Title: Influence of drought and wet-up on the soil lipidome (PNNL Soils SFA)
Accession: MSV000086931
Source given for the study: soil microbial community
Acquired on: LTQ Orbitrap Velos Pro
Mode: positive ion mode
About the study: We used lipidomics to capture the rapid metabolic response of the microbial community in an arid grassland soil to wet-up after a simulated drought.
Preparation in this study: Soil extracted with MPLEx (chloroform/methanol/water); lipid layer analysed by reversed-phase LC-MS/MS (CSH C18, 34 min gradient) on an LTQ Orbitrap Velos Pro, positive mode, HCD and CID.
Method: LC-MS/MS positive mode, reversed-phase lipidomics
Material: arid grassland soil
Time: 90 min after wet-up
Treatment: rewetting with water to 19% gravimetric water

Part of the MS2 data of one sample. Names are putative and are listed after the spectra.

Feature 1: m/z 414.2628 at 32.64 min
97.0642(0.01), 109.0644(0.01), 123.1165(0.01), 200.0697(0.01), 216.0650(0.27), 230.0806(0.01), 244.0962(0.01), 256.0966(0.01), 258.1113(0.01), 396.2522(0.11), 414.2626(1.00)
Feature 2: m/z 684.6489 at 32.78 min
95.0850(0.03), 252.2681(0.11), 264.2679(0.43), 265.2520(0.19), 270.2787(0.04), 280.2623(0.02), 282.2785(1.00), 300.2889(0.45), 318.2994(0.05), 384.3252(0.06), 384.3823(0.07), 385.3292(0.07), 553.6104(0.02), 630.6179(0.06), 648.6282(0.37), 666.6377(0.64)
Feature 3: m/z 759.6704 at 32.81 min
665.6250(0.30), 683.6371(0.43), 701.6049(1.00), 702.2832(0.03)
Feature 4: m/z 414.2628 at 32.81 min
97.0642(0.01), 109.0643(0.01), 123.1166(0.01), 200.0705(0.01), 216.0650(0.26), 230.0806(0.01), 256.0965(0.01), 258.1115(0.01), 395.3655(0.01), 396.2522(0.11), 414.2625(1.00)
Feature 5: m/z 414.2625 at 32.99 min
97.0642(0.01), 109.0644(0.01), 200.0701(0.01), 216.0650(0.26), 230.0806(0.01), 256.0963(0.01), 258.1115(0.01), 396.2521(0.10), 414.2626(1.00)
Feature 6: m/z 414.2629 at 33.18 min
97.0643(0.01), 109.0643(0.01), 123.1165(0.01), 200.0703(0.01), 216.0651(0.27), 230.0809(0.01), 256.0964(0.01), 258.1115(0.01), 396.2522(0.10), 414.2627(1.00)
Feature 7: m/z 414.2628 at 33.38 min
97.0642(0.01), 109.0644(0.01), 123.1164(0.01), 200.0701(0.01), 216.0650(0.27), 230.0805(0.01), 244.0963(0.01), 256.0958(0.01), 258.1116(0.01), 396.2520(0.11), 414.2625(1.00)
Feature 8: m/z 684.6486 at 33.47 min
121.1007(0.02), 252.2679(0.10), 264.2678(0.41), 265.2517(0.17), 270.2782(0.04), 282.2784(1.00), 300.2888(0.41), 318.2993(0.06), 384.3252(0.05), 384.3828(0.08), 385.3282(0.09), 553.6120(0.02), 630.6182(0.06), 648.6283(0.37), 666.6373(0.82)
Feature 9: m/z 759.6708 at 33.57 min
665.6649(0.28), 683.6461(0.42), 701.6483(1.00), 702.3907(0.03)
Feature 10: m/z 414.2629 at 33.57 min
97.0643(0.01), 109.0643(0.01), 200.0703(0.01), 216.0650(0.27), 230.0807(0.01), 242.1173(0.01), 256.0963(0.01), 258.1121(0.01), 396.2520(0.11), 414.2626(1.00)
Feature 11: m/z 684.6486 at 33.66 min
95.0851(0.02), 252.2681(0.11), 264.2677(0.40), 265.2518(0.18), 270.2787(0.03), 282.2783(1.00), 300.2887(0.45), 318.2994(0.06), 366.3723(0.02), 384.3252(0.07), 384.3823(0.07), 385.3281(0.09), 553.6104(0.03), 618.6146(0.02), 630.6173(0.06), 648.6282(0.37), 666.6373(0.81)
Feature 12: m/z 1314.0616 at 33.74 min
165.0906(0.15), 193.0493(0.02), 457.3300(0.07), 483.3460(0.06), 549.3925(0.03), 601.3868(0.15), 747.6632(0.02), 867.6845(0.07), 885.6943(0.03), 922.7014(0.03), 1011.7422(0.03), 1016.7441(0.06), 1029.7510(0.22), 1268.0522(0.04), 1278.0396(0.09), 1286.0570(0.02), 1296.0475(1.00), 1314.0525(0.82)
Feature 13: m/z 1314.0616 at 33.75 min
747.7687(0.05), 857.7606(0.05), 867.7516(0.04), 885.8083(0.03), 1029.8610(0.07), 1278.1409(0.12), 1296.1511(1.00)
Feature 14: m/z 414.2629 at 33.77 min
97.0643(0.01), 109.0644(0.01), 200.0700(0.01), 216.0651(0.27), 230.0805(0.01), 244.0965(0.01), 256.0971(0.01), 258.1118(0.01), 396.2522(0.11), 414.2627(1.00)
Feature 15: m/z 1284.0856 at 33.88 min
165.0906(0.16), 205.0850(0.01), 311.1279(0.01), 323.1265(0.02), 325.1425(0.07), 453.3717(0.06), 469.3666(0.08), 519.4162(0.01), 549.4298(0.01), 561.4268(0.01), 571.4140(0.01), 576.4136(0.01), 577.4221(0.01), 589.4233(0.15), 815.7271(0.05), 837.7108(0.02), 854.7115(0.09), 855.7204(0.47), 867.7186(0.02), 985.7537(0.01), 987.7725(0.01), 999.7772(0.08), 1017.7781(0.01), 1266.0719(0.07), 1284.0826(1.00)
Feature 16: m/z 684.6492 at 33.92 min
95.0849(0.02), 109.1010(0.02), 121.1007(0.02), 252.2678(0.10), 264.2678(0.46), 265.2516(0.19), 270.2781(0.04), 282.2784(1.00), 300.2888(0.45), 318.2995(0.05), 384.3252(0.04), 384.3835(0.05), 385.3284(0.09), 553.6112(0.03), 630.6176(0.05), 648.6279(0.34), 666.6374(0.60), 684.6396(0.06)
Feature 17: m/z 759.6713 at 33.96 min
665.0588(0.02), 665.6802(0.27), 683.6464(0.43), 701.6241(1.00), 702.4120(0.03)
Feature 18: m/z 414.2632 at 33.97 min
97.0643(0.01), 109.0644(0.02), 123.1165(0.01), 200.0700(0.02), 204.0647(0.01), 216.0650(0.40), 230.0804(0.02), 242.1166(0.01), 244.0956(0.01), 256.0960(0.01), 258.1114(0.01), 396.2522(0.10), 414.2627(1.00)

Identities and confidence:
1 (414.2628): Ion C25H36NO4+, likely [M+H]+ of C25H35NO4; structure open.
Possible structures for C25H35NO4 [M+H]+ (probability): 21% CCC(C)CC(C)CCC1CCCC(c2c(O)c(-c3ccc(O)cc3)c[nH]c2=O)O1; 4% CCC(C)CC(C)CCC1CCCC(c2c(O)c(-c3ccccc3)cn(O)c2=O)O1 (in silico); 75% other
Assigned peaks: m/z 97.0642 C6H9O+; m/z 109.0644 C7H9O+; m/z 216.0650 C12H10NO3+ loss of C13H26O; m/z 230.0806 C13H12NO3+ loss of C12H24O; m/z 396.2522 C25H34NO3+ loss of H2O; m/z 414.2626 C25H36NO4+ precursor
2 (684.6489): Ion C42H86NO5+, likely [M+H]+ of C42H85NO5; structure open. Estimated probability 0.99.
Assigned peaks: m/z 252.2681 C17H34N+; m/z 264.2679 C18H34N+; m/z 265.2520 C18H33O+; m/z 282.2785 C18H36NO+; m/z 300.2889 C18H38NO2+; m/z 318.2994 C18H40NO3+; m/z 384.3823 C24H50NO2+; m/z 385.3292 C23H45O4+; m/z 630.6179 C42H80NO2+ loss of 3 H2O; m/z 648.6282 C42H82NO3+ loss of 2 H2O; m/z 666.6377 C42H84NO4+ loss of H2O
3 (759.6704): No confident match or formula.
4 (414.2628): Ion C25H36NO4+, likely [M+H]+ of C25H35NO4; structure open. Estimated probability 0.99.
Possible structures for C25H35NO4 [M+H]+ (probability): 21% CCC(C)CC(C)CCC1CCCC(c2c(O)c(-c3ccc(O)cc3)c[nH]c2=O)O1; 4% CCC(C)CC(C)CCC1CCCC(c2c(O)c(-c3ccccc3)cn(O)c2=O)O1 (in silico); 75% other
Assigned peaks: m/z 97.0642 C6H9O+; m/z 109.0643 C7H9O+; m/z 216.0650 C12H10NO3+ loss of C13H26O; m/z 230.0806 C13H12NO3+ loss of C12H24O; m/z 396.2522 C25H34NO3+ loss of H2O; m/z 414.2625 C25H36NO4+ precursor
5 (414.2625): Ion C25H36NO4+, likely [M+H]+ of C25H35NO4; structure open.
Possible structures for C25H35NO4 [M+H]+ (probability): 21% CCC(C)CC(C)CCC1CCCC(c2c(O)c(-c3ccc(O)cc3)c[nH]c2=O)O1; 4% CCC(C)CC(C)CCC1CCCC(c2c(O)c(-c3ccccc3)cn(O)c2=O)O1 (in silico); 75% other
Assigned peaks: m/z 97.0642 C6H9O+; m/z 109.0644 C7H9O+; m/z 216.0650 C12H10NO3+ loss of C13H26O; m/z 396.2521 C25H34NO3+ loss of H2O; m/z 414.2626 C25H36NO4+ precursor
6 (414.2629): Ion C25H36NO4+, likely [M+H]+ of C25H35NO4; structure open. Estimated probability 0.99.
Possible structures for C25H35NO4 [M+H]+ (probability): 21% CCC(C)CC(C)CCC1CCCC(c2c(O)c(-c3ccc(O)cc3)c[nH]c2=O)O1; 4% CCC(C)CC(C)CCC1CCCC(c2c(O)c(-c3ccccc3)cn(O)c2=O)O1 (in silico); 75% other
Assigned peaks: m/z 97.0643 C6H9O+; m/z 109.0643 C7H9O+; m/z 216.0651 C12H10NO3+ loss of C13H26O; m/z 230.0809 C13H12NO3+ loss of C12H24O; m/z 396.2522 C25H34NO3+ loss of H2O; m/z 414.2627 C25H36NO4+ precursor
7 (414.2628): Ion C25H36NO4+, likely [M+H]+ of C25H35NO4; structure open. Estimated probability 0.99.
Possible structures for C25H35NO4 [M+H]+ (probability): 21% CCC(C)CC(C)CCC1CCCC(c2c(O)c(-c3ccc(O)cc3)c[nH]c2=O)O1; 4% CCC(C)CC(C)CCC1CCCC(c2c(O)c(-c3ccccc3)cn(O)c2=O)O1 (in silico); 75% other
Assigned peaks: m/z 97.0642 C6H9O+; m/z 109.0644 C7H9O+; m/z 216.0650 C12H10NO3+ loss of C13H26O; m/z 230.0805 C13H12NO3+ loss of C12H24O; m/z 396.2520 C25H34NO3+ loss of H2O; m/z 414.2625 C25H36NO4+ precursor
8 (684.6486): Ion C42H86NO5+, likely [M+H]+ of C42H85NO5; structure open. Estimated probability 0.99.
Assigned peaks: m/z 252.2679 C17H34N+; m/z 264.2678 C18H34N+; m/z 265.2517 C18H33O+; m/z 270.2782 C17H36NO+; m/z 282.2784 C18H36NO+; m/z 300.2888 C18H38NO2+; m/z 318.2993 C18H40NO3+; m/z 384.3828 C24H50NO2+; m/z 385.3282 C23H45O4+; m/z 630.6182 C42H80NO2+ loss of 3 H2O; m/z 648.6283 C42H82NO3+ loss of 2 H2O; m/z 666.6373 C42H84NO4+ loss of H2O
9 (759.6708): Unassigned.
10 (414.2629): Ion C25H36NO4+, likely [M+H]+ of C25H35NO4; structure open.
Possible structures for C25H35NO4 [M+H]+ (probability): 21% CCC(C)CC(C)CCC1CCCC(c2c(O)c(-c3ccc(O)cc3)c[nH]c2=O)O1; 4% CCC(C)CC(C)CCC1CCCC(c2c(O)c(-c3ccccc3)cn(O)c2=O)O1 (in silico); 75% other
Assigned peaks: m/z 97.0643 C6H9O+; m/z 109.0643 C7H9O+; m/z 216.0650 C12H10NO3+ loss of C13H26O; m/z 230.0807 C13H12NO3+ loss of C12H24O; m/z 396.2520 C25H34NO3+ loss of H2O; m/z 414.2626 C25H36NO4+ precursor
11 (684.6486): Ion C42H86NO5+, likely [M+H]+ of C42H85NO5; structure open.
Assigned peaks: m/z 252.2681 C17H34N+; m/z 264.2677 C18H34N+; m/z 265.2518 C18H33O+; m/z 282.2783 C18H36NO+; m/z 300.2887 C18H38NO2+; m/z 318.2994 C18H40NO3+; m/z 384.3823 C24H50NO2+; m/z 630.6173 C42H80NO2+ loss of 3 H2O; m/z 648.6282 C42H82NO3+ loss of 2 H2O; m/z 666.6373 C42H84NO4+ loss of H2O
12 (1314.0616): No annotation.
13 (1314.0616): No confident match or formula.
14 (414.2629): Ion C25H36NO4+, likely [M+H]+ of C25H35NO4; structure open.
Possible structures for C25H35NO4 [M+H]+ (probability): 21% CCC(C)CC(C)CCC1CCCC(c2c(O)c(-c3ccc(O)cc3)c[nH]c2=O)O1; 4% CCC(C)CC(C)CCC1CCCC(c2c(O)c(-c3ccccc3)cn(O)c2=O)O1 (in silico); 75% other
Assigned peaks: m/z 109.0644 C7H9O+; m/z 216.0651 C12H10NO3+ loss of C13H26O; m/z 230.0805 C13H12NO3+ loss of C12H24O; m/z 396.2522 C25H34NO3+ loss of H2O; m/z 414.2627 C25H36NO4+ precursor
15 (1284.0856): Unassigned.
16 (684.6492): Ion C42H86NO5+, likely [M+H]+ of C42H85NO5; structure open.
Assigned peaks: m/z 252.2678 C17H34N+; m/z 264.2678 C18H34N+; m/z 265.2516 C18H33O+; m/z 270.2781 C17H36NO+; m/z 282.2784 C18H36NO+; m/z 300.2888 C18H38NO2+; m/z 318.2995 C18H40NO3+; m/z 384.3835 C24H50NO2+; m/z 385.3284 C23H45O4+; m/z 630.6176 C42H80NO2+ loss of 3 H2O; m/z 648.6279 C42H82NO3+ loss of 2 H2O; m/z 666.6374 C42H84NO4+ loss of H2O
17 (759.6713): Not annotated.
18 (414.2632): Ion C25H36NO4+, likely [M+H]+ of C25H35NO4; structure open.
Possible structures for C25H35NO4 [M+H]+ (probability): 21% CCC(C)CC(C)CCC1CCCC(c2c(O)c(-c3ccc(O)cc3)c[nH]c2=O)O1; 4% CCC(C)CC(C)CCC1CCCC(c2c(O)c(-c3ccccc3)cn(O)c2=O)O1 (in silico); 75% other
Assigned peaks: m/z 109.0644 C7H9O+; m/z 200.0700 C12H10NO2+; m/z 216.0650 C12H10NO3+ loss of C13H26O; m/z 230.0804 C13H12NO3+ loss of C12H24O; m/z 396.2522 C25H34NO3+ loss of H2O; m/z 414.2627 C25H36NO4+ precursor
